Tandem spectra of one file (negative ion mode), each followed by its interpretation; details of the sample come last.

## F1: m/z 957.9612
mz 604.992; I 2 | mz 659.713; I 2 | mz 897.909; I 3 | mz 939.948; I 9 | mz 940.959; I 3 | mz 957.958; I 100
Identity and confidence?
No confident match or formula. It comes off at 9.9 min. Energy setting: 28.

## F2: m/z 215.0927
mz 57.035; I 20; assignment C3H5O- | mz 59.014; I 40; assignment C2H3O2- | mz 66.885; I 9 | mz 71.013; I 12; assignment C3H3O2- | mz 73.029; I 16; assignment C3H5O2- | mz 80.965; I 22 | mz 87.008; I 15; assignment C3H3O3- | mz 97.066; I 13; assignment C6H9O- | mz 106.981; I 35 | mz 111.045; I 12; assignment C6H7O2- | mz 113.061; I 10; assignment C6H9O2- | mz 125.098; I 19; assignment C8H13O- (C2H2O4 lost) | mz 127.077; I 14; assignment C7H11O2- (C3H4O3 lost) | mz 153.092; I 22; assignment C9H13O2- (CH2O3 lost) | mz 153.128; I 44 | mz 171.103; I 63; assignment C9H15O3- (CO2 lost) | mz 197.118; I 48 | mz 215.092; I 100; assignment C10H15O5- (precursor)
What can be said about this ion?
Ion formula C10H15O5-; adduct and structure open. It comes off at 9.9 min. Energy setting: 28.

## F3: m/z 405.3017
mz 125.061; I 13; assignment C7H9O2- | mz 149.061; I 33; assignment C9H9O2- | mz 255.233; I 100; assignment C16H31O2- | mz 256.236; I 4 | mz 300.946; I 13 | mz 300.990; I 7 | mz 345.282; I 8; assignment C23H37O2- (C2H4O2 lost) | mz 347.260; I 4; assignment C22H35O3- (C3H6O lost)
What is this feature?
Ion formula C25H41O4-; adduct and structure open. It comes off at 10.0 min. Energy setting: 28.

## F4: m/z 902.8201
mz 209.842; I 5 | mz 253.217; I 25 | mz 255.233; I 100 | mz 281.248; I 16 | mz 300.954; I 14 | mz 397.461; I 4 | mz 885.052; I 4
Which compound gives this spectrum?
No annotation. It comes off at 10.0 min. Energy setting: 28.

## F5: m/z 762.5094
mz 56.965; I 10 | mz 59.014; I 13; assignment C2H3O2- | mz 69.902; I 10 | mz 104.940; I 10 | mz 110.073; I 10 | mz 140.012; I 17; assignment C2H7NO4P- | mz 150.961; I 11 | mz 217.210; I 17 | mz 255.234; I 100; assignment C16H31O2- | mz 283.243; I 29; assignment C21H31- | mz 300.968; I 11 | mz 327.235; I 60; assignment C22H31O2- | mz 366.393; I 12 | mz 392.760; I 12 | mz 663.724; I 11 | mz 762.513; I 85; assignment C43H73NO8P- (precursor)
Best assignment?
Head-group and chain ions give phosphatidylethanolamine: PE 16:0_22:6, C43H74NO8P, [M-H]-. It comes off at 9.9 min. Energy setting: 28.

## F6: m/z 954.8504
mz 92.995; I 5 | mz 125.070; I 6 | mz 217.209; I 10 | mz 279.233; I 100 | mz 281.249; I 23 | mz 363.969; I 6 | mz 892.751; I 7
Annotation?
No confident match or formula. It comes off at 10.0 min. Energy setting: 28.

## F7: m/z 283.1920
mz 57.035; I 9; assignment C3H5O- | mz 59.014; I 7; assignment C2H3O2- | mz 83.050; I 12; assignment C5H7O- | mz 99.045; I 7; assignment C5H7O2- | mz 121.066; I 7; assignment C8H9O- | mz 169.075; I 6 | mz 217.957; I 7 | mz 239.202; I 33; assignment C15H27O2- (CO2 lost) | mz 265.181; I 17; assignment C16H25O3- (H2O lost) | mz 283.192; I 100; assignment C16H27O4- (precursor)
Annotation?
Ion formula C16H27O4-; adduct and structure open. It comes off at 10.0 min. Energy setting: 28.

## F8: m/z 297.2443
mz 59.014; I 4; assignment C2H3O2- | mz 97.066; I 3; assignment C6H9O- | mz 119.043; I 3 | mz 253.258; I 3 | mz 279.234; I 4; assignment C18H31O2- (H2O lost) | mz 297.244; I 100; assignment C18H33O3- (precursor)
What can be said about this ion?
Ion formula C18H33O3-; adduct and structure open. It comes off at 10.0 min. Energy setting: 28.

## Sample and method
Organism or sample type: Mus musculus
Mass spectrometer: Thermo Q Exactive HF hybrid Orbitrap
Preparation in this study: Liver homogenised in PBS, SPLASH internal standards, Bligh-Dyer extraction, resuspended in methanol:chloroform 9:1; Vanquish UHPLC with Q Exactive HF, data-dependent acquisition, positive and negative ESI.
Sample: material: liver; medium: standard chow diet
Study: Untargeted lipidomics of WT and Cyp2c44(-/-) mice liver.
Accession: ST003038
